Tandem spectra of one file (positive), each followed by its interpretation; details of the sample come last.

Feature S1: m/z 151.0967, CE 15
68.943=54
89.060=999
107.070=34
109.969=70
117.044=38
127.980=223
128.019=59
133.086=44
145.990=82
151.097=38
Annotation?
Main product ions: 133.086 C6H13O3+, 89.060 C4H9O2+. C6H15O4+; most likely C6H14O4 as [M+H]+. No structure assigned. Likely class: Organooxygen compounds.
Ranked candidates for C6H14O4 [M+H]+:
- Triethylene glycol, OCCOCCOCCO, p=0.45
- other, p=0.55

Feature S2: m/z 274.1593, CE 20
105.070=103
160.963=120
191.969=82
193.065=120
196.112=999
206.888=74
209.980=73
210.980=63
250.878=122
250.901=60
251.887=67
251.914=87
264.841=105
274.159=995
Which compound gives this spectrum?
Assigned ions: 196.112 C14H14N+, 105.070 C8H9+. C20H20N+; most likely C20H19N as [M+H]+. No structure assigned.

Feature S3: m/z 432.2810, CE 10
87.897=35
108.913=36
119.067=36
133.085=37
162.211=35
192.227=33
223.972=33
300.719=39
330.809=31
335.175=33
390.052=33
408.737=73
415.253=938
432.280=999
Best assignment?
Ion formula C18H42NO10+; adduct and structure open. This ion alone may not settle the call.

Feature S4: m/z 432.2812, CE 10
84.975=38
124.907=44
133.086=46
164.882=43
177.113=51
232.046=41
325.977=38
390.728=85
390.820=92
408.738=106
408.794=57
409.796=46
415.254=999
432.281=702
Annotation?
Ion formula C18H42NO10+; adduct and structure open. This ion alone may not settle the call.

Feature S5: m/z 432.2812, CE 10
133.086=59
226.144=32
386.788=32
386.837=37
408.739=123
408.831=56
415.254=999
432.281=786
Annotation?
Ion formula C18H42NO10+; adduct and structure open. This ion alone may not settle the call.

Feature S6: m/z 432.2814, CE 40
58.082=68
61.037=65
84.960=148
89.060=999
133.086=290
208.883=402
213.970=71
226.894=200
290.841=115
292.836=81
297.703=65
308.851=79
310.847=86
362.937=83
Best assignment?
Ion formula C18H42NO10+; adduct and structure open. This ion alone may not settle the call.

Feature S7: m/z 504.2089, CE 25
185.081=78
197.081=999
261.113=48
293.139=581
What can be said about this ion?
Fragment formulas: 293.139 C16H21O5+, 197.081 C10H13O4+, 185.081 C9H13O4+. C22H34NO12+; most likely C22H30O12 as [M+NH4]+. No structure assigned.

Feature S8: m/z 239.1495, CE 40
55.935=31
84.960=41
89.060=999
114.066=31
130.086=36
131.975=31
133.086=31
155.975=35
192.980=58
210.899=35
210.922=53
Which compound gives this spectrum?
C10H23O6+; most likely C10H22O6 as [M+H]+. No structure assigned.
Ranked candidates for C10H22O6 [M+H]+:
- pentaethylene glycol, OCCOCCOCCOCCOCCO, p=0.43
- other, p=0.57

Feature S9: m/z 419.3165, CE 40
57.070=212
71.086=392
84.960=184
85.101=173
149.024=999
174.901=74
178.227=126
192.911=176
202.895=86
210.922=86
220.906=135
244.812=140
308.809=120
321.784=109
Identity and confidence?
Main product ions: 149.024 C8H5O3+, 71.086 C5H11+, 57.070 C4H9+. C26H43O4+; most likely C26H42O4 as [M+H]+. No structure assigned. Likely class: Benzene and substituted derivatives.
Ranked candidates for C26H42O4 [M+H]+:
- Maxacalcitol, C=C1C(=CC=C2CCCC3(C)C2CCC3C(C)OCCC(C)(C)O)CC(O)CC1O, p=0.32
- Diisononyl phthalate, CC(C)CCCCCCOC(=O)c1ccccc1C(=O)OCCCCCCC(C)C, p=0.07
- Octyl decyl phthalate, CCCCCCCCCCOC(=O)c1ccccc1C(=O)OCCCCCCCC, p=0.06
- Dinonyl phthalate, CCCCCCCCCOC(=O)c1ccccc1C(=O)OCCCCCCCCC, p=0.04
- other, p=0.51

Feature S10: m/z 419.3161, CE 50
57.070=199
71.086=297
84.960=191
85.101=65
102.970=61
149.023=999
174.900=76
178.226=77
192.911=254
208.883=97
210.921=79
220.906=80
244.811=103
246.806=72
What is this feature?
Assigned ions: 149.023 C8H5O3+, 85.101 C6H13+, 71.086 C5H11+, 57.070 C4H9+. C26H43O4+; most likely C26H42O4 as [M+H]+. No structure assigned.
Ranked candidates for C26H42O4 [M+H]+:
- Diisononyl phthalate, CC(C)CCCCCCOC(=O)c1ccccc1C(=O)OCCCCCCC(C)C, p=0.09
- Octyl decyl phthalate, CCCCCCCCCCOC(=O)c1ccccc1C(=O)OCCCCCCCC, p=0.04
- other, p=0.87

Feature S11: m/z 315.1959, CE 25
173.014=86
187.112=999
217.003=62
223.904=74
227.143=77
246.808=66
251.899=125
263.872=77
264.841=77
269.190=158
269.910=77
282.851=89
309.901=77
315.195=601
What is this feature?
Fragments: 269.190 C19H25O+, 227.143 C16H19O+, 187.112 C13H15O+. C20H27O3+; most likely C20H26O3 as [M+H]+. No structure assigned. Likely class: Prenol lipids.
Ranked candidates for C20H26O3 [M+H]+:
- CC(C)c1ccc2c(c1)C(=O)CC1C(C)(C(=O)O)CCCC21C, p=0.33
- CC(C)c1ccc2c(c1)C(=O)CC1C(C)(OC=O)CCCC21C, p=0.04
- other, p=0.63

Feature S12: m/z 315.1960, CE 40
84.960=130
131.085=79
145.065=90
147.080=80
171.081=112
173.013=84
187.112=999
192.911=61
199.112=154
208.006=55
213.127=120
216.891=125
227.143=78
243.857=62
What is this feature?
Tentative: 1,4a-dimethyl-9-oxo-7-propan-2-yl-3,4,10,10a-tetrahydro-2H-phenanthrene-1-carboxylic acid (C20H26O3, [M+H]+), CC(C)c1ccc2c(c1)C(=O)CC1C(C)(C(=O)O)CCCC21C, or a close isomer.

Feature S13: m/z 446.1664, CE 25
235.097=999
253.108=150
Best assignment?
Assigned ions: 253.108 C13H17O5+, 235.097 C13H15O4+. C19H28NO11+; most likely C19H24O11 as [M+NH4]+. No structure assigned. Likely class: Organooxygen compounds.

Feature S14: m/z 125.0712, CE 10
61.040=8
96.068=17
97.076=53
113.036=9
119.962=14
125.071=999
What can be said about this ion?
C6H9N2O+; most likely C6H8N2O as [M+H]+. No structure assigned.
Ranked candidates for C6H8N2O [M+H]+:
- 3,4-dimethylpyrazole-4-carbaldehyde, CC1=NN=CC1(C)C=O, p=0.09
- 2-(5-methyl-4H-imidazol-2-yl)acetaldehyde, CC1=NC(CC=O)=NC1, p=0.08
- other, p=0.83

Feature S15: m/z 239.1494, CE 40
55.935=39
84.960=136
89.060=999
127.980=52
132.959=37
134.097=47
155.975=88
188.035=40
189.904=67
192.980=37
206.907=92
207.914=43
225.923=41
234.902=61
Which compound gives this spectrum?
C10H23O6+; most likely C10H22O6 as [M+H]+. No structure assigned.
Ranked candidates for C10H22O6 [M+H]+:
- pentaethylene glycol, OCCOCCOCCOCCOCCO, p=0.43
- other, p=0.57

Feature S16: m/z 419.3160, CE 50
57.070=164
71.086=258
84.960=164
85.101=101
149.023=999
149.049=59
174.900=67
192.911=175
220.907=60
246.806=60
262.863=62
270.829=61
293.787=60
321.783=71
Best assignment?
Fragment formulas: 149.023 C8H5O3+, 71.086 C5H11+. C26H43O4+; most likely C26H42O4 as [M+H]+. No structure assigned. Likely class: Benzene and substituted derivatives.
Ranked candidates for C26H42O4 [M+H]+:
- Diisononyl phthalate, CC(C)CCCCCCOC(=O)c1ccccc1C(=O)OCCCCCCC(C)C, p=0.09
- Octyl decyl phthalate, CCCCCCCCCCOC(=O)c1ccccc1C(=O)OCCCCCCCC, p=0.04
- other, p=0.87

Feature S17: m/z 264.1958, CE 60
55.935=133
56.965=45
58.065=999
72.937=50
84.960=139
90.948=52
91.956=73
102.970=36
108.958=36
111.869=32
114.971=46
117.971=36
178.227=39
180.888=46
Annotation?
C16H26NO2+; most likely C16H25NO2 as [M+H]+. No structure assigned.
Ranked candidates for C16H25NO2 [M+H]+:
- Tramadol, COc1cccc(C2(O)CCCCC2CN(C)C)c1, p=0.29
- Desvenlafaxine, CN(C)CC(c1ccc(O)cc1)C1(O)CCCCC1, p=0.11
- CC1CCC(CN(C)C)C(O)(c2cccc(O)c2)C1, p=0.04
- other, p=0.56

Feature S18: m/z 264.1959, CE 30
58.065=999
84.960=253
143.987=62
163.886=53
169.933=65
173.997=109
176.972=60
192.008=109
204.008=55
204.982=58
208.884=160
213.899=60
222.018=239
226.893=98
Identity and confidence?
C16H26NO2+; most likely C16H25NO2 as [M+H]+. No structure assigned.
Ranked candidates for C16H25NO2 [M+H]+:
- Tramadol, COc1cccc(C2(O)CCCCC2CN(C)C)c1, p=0.26
- Desvenlafaxine, CN(C)CC(c1ccc(O)cc1)C1(O)CCCCC1, p=0.05
- other, p=0.69

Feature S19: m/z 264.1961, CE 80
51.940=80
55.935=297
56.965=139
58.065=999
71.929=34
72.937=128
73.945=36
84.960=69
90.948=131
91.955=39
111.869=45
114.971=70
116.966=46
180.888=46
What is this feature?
C16H26NO2+; most likely C16H25NO2 as [M+H]+. No structure assigned.
Ranked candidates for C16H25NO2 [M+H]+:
- Tramadol, COc1cccc(C2(O)CCCCC2CN(C)C)c1, p=0.29
- Desvenlafaxine, CN(C)CC(c1ccc(O)cc1)C1(O)CCCCC1, p=0.11
- CC1CCC(CN(C)C)C(O)(c2cccc(O)c2)C1, p=0.04
- other, p=0.56

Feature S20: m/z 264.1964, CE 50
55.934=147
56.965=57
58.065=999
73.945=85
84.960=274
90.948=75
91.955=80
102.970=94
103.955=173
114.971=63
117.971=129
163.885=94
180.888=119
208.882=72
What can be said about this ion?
C16H26NO2+; most likely C16H25NO2 as [M+H]+. No structure assigned.
Ranked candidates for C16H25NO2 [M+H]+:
- Tramadol, COc1cccc(C2(O)CCCCC2CN(C)C)c1, p=0.28
- Desvenlafaxine, CN(C)CC(c1ccc(O)cc1)C1(O)CCCCC1, p=0.11
- CC1CCC(CN(C)C)C(O)(c2cccc(O)c2)C1, p=0.04
- other, p=0.57

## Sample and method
Source given for the study: Homo sapiens
Data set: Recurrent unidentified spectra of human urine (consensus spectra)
